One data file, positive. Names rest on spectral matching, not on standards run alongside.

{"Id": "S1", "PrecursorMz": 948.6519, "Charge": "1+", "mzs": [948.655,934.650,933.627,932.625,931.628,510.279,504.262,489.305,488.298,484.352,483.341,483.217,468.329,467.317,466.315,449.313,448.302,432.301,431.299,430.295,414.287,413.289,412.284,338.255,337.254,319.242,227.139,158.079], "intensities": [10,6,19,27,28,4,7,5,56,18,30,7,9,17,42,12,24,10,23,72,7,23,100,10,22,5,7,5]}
Composition C52H90N3O12+; not identified further. Another ion of the same compound would help confirm this. Retention time: 182 s.
Fragment ions: m/z 948.655 C52H90N3O12+ precursor; m/z 933.627 C51H87N3O12+•; m/z 932.625 C51H86N3O12+ (loss of CH4); m/z 931.628 C52H87N2O12+ (loss of NH3); m/z 484.352 C29H46N3O3+; m/z 483.341 C26H47N2O6+; m/z 430.295 C26H40NO4+; m/z 412.284 C26H38NO3+; m/z 337.254 C24H33O+; m/z 319.242 C24H31+; m/z 227.139 C11H19N2O3+

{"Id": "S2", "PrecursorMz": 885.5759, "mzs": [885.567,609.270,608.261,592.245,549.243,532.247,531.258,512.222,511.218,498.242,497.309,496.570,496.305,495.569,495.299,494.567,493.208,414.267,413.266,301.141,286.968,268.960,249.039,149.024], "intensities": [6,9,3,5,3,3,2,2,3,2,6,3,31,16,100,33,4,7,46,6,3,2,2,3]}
Unknown. Retention time: 599 s.

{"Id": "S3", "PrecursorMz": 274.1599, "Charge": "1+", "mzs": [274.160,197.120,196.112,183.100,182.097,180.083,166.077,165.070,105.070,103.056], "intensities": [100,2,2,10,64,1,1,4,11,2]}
C20H20N+; most likely C20H19N as [M+H]+. No structure assigned. Class: Benzene and substituted derivatives. Retention time: 412 s.
Fragment ions: m/z 274.160 C20H20N+ precursor; m/z 182.097 C13H12N+ (loss of C7H8); m/z 165.070 C13H9+; m/z 105.070 C8H9+

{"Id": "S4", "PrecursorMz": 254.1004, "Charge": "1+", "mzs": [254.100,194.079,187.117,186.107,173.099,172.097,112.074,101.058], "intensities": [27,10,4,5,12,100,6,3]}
C10H17NNaO5+; most likely C10H17NO5 as [M+Na]+. No structure assigned. Class: Carboxylic acids and derivatives. Retention time: 640 s.
Ranked candidates for C10H17NO5 [M+Na]+: 0.42 2-[acetyl(2-acetyloxyethyl)amino]ethyl acetate, CC(=O)OCCN(CCOC(C)=O)C(C)=O; 0.04 (2-acetamido-3-acetyloxybutyl) acetate, CC(=O)NC(COC(C)=O)C(C)OC(C)=O; 0.03 CC(=O)OCC(COC(C)=O)N(C)C(C)=O (in silico); 0.51 other
Fragment ions: m/z 254.100 C10H17NNaO5+ precursor; m/z 194.079 C8H13NNaO3+ (loss of C2H4O2); m/z 172.097 C8H14NO3+ (loss of C2H3NaO2); m/z 112.074 C4H11NNaO+

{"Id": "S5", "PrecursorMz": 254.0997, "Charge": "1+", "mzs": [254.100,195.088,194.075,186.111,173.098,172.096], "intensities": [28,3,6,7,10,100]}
C10H17NNaO5+; most likely C10H17NO5 as [M+Na]+. No structure assigned. Class: Carboxylic acids and derivatives. Retention time: 61 s.
Ranked candidates for C10H17NO5 [M+Na]+: 0.42 2-[acetyl(2-acetyloxyethyl)amino]ethyl acetate, CC(=O)OCCN(CCOC(C)=O)C(C)=O; 0.04 (2-acetamido-3-acetyloxybutyl) acetate, CC(=O)NC(COC(C)=O)C(C)OC(C)=O; 0.03 CC(=O)OCC(COC(C)=O)N(C)C(C)=O (in silico); 0.51 other
Fragment ions: m/z 254.100 C10H17NNaO5+ precursor; m/z 172.096 C8H14NO3+ (loss of C2H3NaO2)

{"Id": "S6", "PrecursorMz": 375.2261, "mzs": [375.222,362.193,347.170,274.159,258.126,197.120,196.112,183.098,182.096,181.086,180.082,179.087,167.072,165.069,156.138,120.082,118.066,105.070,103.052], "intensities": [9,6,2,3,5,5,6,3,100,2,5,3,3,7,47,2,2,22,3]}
No annotation. Retention time: 508 s.

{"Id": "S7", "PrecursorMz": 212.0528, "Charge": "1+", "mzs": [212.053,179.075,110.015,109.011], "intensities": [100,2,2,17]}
Composition C13H10NS+; not identified further. Retention time: 293 s.
Fragment ions: m/z 212.053 C13H10NS+ precursor; m/z 109.011 C6H5S+

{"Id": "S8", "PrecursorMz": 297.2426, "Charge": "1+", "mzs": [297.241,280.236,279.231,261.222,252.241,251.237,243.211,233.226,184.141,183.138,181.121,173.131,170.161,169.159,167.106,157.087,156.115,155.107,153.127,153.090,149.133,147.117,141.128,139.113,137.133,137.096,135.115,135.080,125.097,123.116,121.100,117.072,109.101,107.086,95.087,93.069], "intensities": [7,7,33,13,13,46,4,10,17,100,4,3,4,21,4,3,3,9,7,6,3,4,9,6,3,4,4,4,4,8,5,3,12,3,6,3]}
Composition C18H33O3+; not identified further. Retention time: 387 s.
Fragment ions: m/z 297.241 C18H33O3+ precursor; m/z 279.231 C18H31O2+ (loss of H2O); m/z 261.222 C18H29O+ (loss of 2 H2O); m/z 251.237 C17H31O+ (loss of CH2O2); m/z 243.211 C18H27+ (loss of 3 H2O); m/z 233.226 C17H29+ (loss of CH2O2 + H2O); m/z 183.138 C11H19O2+; m/z 169.159 C11H21O+; m/z 155.107 C9H15O2+; m/z 153.127 C10H17O+; m/z 153.090 C9H13O2+; m/z 141.128 C9H17O+; m/z 139.113 C9H15O+; m/z 135.080 C9H11O+; m/z 123.116 C9H15+; m/z 121.100 C9H13+; m/z 109.101 C8H13+; m/z 95.087 C7H11+

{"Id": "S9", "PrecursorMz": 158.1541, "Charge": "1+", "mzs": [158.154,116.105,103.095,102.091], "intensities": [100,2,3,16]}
C9H20NO+; most likely C9H19NO as [M+H]+. No structure assigned. Retention time: 197 s.
Ranked candidates for C9H19NO [M+H]+: 0.06 N-(2-methylpropyl)pentanamide, CCCCC(=O)NCC(C)C; 0.03 N,N-dibutylformamide, CCCCN(C=O)CCCC; 0.03 3-methyl-N-(2-methylpropyl)butanamide, CC(C)CNC(=O)CC(C)C; 0.88 other
Fragment ions: m/z 158.154 C9H20NO+ precursor; m/z 102.091 C5H12NO+ (loss of C4H8)

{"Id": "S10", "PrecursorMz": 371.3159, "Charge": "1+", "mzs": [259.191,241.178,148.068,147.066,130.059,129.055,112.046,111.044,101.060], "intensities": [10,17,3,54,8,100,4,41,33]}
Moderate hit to Di(2-ethylhexyl) adipate, C(CCC(=O)OCC(CC)CCCC)CC(=O)OCC(CC)CCCC; C22H42O4 as [M+H]+. The formula is firmer than the structure. Class: Lipids and lipid-like molecules / Fatty Acyls. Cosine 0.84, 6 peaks. Retention time: 596 s.
Fragment ions: m/z 259.191 C14H27O4+; m/z 147.066 C6H11O4+; m/z 129.055 C6H9O3+; m/z 111.044 C6H7O2+; m/z 101.060 C5H9O2+

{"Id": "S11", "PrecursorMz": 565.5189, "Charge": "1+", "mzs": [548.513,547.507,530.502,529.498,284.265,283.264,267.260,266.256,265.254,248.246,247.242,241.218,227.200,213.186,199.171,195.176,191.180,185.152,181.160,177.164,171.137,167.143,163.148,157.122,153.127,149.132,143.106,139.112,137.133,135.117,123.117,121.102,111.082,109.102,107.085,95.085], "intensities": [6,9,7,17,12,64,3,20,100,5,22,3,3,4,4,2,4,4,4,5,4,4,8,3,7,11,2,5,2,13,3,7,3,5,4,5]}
Composition C36H69O4+; not identified further. Class: Fatty Acyls. Retention time: 531 s.
Fragment ions: m/z 547.507 C36H67O3+ (loss of H2O); m/z 529.498 C36H65O2+ (loss of 2 H2O); m/z 283.264 C18H35O2+; m/z 265.254 C18H33O+; m/z 247.242 C18H31+; m/z 213.186 C13H25O2+; m/z 191.180 C14H23+; m/z 185.152 C11H21O2+; m/z 177.164 C13H21+; m/z 167.143 C11H19O+; m/z 163.148 C12H19+; m/z 153.127 C10H17O+; m/z 149.132 C11H17+; m/z 139.112 C9H15O+; m/z 135.117 C10H15+; m/z 121.102 C9H13+; m/z 109.102 C8H13+; m/z 107.085 C8H11+; m/z 95.085 C7H11+

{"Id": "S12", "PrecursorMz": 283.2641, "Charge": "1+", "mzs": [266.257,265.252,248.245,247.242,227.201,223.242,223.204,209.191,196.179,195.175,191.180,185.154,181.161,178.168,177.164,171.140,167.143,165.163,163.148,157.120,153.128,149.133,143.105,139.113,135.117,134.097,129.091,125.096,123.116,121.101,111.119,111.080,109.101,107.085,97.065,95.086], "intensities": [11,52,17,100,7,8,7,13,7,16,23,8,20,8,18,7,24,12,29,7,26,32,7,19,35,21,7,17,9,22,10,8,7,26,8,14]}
Composition C18H35O2+; not identified further. Retention time: 530 s.
Fragment ions: m/z 265.252 C18H33O+ (loss of H2O); m/z 247.242 C18H31+ (loss of 2 H2O); m/z 227.201 C14H27O2+ (loss of C4H8); m/z 223.242 C16H31+ (loss of C2H4O2); m/z 209.191 C14H25O+ (loss of C4H10O); m/z 195.175 C13H23O+ (loss of C5H12O); m/z 185.154 C11H21O2+ (loss of C7H14); m/z 167.143 C11H19O+; m/z 165.163 C12H21+; m/z 153.128 C10H17O+; m/z 149.133 C11H17+; m/z 139.113 C9H15O+; m/z 135.117 C10H15+; m/z 129.091 C7H13O2+; m/z 125.096 C8H13O+; m/z 121.101 C9H13+; m/z 111.080 C7H11O+; m/z 109.101 C8H13+; m/z 107.085 C8H11+; m/z 97.065 C6H9O+; m/z 95.086 C7H11+

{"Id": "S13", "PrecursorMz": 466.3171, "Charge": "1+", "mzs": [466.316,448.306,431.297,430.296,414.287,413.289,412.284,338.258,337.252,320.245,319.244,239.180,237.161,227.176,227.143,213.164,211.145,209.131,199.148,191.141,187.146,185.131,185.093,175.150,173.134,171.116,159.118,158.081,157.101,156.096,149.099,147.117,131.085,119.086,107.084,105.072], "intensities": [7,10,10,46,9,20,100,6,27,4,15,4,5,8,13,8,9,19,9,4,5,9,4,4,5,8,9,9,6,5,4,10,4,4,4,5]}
Tentative: glycocholic acid (C26H43NO6, [M+H]+), CC(CCC(O)=NCC(=O)O)C1CCC2C3C(O)CC4CC(O)CCC4(C)C3CC(O)C12C, or a close isomer. Compound class: Lipids and lipid-like molecules > Steroids and steroid derivatives. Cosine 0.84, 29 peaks. Retention time: 180 s.
Fragment ions: m/z 466.316 C26H44NO6+ precursor; m/z 448.306 C26H42NO5+ (loss of H2O); m/z 430.296 C26H40NO4+ (loss of 2 H2O); m/z 412.284 C26H38NO3+ (loss of 3 H2O); m/z 337.252 C24H33O+; m/z 319.244 C24H31+; m/z 239.180 C18H23+; m/z 227.143 C16H19O+; m/z 213.164 C16H21+; m/z 209.131 C16H17+; m/z 199.148 C15H19+; m/z 171.116 C13H15+; m/z 158.081 C7H12NO3+; m/z 157.101 C12H13+

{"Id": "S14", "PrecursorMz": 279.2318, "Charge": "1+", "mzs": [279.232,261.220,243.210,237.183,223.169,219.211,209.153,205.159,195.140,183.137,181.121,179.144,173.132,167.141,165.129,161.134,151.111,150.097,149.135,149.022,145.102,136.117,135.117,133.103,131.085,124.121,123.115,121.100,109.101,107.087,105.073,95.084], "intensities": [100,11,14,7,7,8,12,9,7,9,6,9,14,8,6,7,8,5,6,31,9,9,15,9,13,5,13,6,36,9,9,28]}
Composition C18H31O2+; not identified further. Retention time: 447 s.
Fragment ions: m/z 279.232 C18H31O2+ precursor; m/z 261.220 C18H29O+ (loss of H2O); m/z 243.210 C18H27+ (loss of 2 H2O); m/z 223.169 C14H23O2+ (loss of C4H8); m/z 219.211 C16H27+ (loss of C2H4O2); m/z 209.153 C13H21O2+ (loss of C5H10); m/z 205.159 C14H21O+ (loss of C4H10O); m/z 183.137 C11H19O2+ (loss of C7H12); m/z 181.121 C11H17O2+ (loss of C7H14); m/z 179.144 C12H19O+; m/z 151.111 C10H15O+; m/z 145.102 C11H13+; m/z 135.117 C10H15+; m/z 131.085 C10H11+; m/z 121.100 C9H13+; m/z 109.101 C8H13+; m/z 95.084 C7H11+

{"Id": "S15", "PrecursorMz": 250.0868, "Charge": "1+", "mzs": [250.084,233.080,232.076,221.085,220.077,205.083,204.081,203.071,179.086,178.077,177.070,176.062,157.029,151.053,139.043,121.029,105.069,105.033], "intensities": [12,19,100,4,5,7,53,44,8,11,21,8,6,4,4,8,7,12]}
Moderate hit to 2-Cyano-3,3-diphenylacrylic acid, N#CC(C(=O)O)=C(c1ccccc1)c1ccccc1; C16H11NO2 as [M+H]+. The formula is firmer than the structure. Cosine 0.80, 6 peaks. Retention time: 487 s.
Fragment ions: m/z 250.084 C16H12NO2+ precursor; m/z 232.076 C16H10NO+ (loss of H2O); m/z 204.081 C15H10N+ (loss of CH2O2); m/z 177.070 C14H9+ (loss of C2H3NO2); m/z 105.033 C7H5O+

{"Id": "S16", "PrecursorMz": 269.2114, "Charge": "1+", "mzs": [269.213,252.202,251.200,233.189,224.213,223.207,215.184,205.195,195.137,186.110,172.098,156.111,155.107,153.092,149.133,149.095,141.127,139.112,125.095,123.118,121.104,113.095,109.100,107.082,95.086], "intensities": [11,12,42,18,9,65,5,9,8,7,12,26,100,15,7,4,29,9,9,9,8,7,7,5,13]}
Composition C16H29O3+; not identified further. Retention time: 295 s.
Fragment ions: m/z 269.213 C16H29O3+ precursor; m/z 251.200 C16H27O2+ (loss of H2O); m/z 233.189 C16H25O+ (loss of 2 H2O); m/z 205.195 C15H25+ (loss of CH2O2 + H2O); m/z 195.137 C12H19O2+ (loss of C4H10O); m/z 155.107 C9H15O2+; m/z 153.092 C9H13O2+; m/z 149.133 C11H17+; m/z 141.127 C9H17O+; m/z 139.112 C9H15O+; m/z 125.095 C8H13O+; m/z 113.095 C7H13O+; m/z 109.100 C8H13+; m/z 95.086 C7H11+

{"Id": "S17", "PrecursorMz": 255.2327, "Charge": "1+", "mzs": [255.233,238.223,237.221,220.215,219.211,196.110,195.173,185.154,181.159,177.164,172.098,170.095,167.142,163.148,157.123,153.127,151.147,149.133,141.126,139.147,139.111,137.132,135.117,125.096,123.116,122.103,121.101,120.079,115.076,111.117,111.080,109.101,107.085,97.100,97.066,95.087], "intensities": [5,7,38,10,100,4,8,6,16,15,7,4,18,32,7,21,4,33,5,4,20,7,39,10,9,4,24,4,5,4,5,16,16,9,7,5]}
Composition C16H31O2+; not identified further. Retention time: 467 s.
Fragment ions: m/z 255.233 C16H31O2+ precursor; m/z 237.221 C16H29O+ (loss of H2O); m/z 219.211 C16H27+ (loss of 2 H2O); m/z 195.173 C13H23O+ (loss of C3H8O); m/z 185.154 C11H21O2+ (loss of C5H10); m/z 181.159 C12H21O+ (loss of C4H10O); m/z 177.164 C13H21+ (loss of C3H10O2); m/z 167.142 C11H19O+ (loss of C5H12O); m/z 157.123 C9H17O2+ (loss of C7H14); m/z 153.127 C10H17O+; m/z 151.147 C11H19+; m/z 139.111 C9H15O+; m/z 137.132 C10H17+; m/z 135.117 C10H15+; m/z 125.096 C8H13O+; m/z 123.116 C9H15+; m/z 121.101 C9H13+; m/z 115.076 C6H11O2+; m/z 111.117 C8H15+; m/z 111.080 C7H11O+; m/z 109.101 C8H13+; m/z 107.085 C8H11+; m/z 97.100 C7H13+; m/z 97.066 C6H9O+; m/z 95.087 C7H11+

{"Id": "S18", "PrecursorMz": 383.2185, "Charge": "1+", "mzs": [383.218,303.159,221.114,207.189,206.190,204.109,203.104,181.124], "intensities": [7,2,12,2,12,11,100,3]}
Composition C22H32NaO4+; not identified further. Retention time: 196 s.
Fragment ions: m/z 383.218 C22H32NaO4+ precursor; m/z 221.114 C11H18NaO3+; m/z 203.104 C11H16NaO2+

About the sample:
Sample origin: Cyanobacteria
MS platform: maXis
Data set: Cyanobacteria Plate 32 33 34
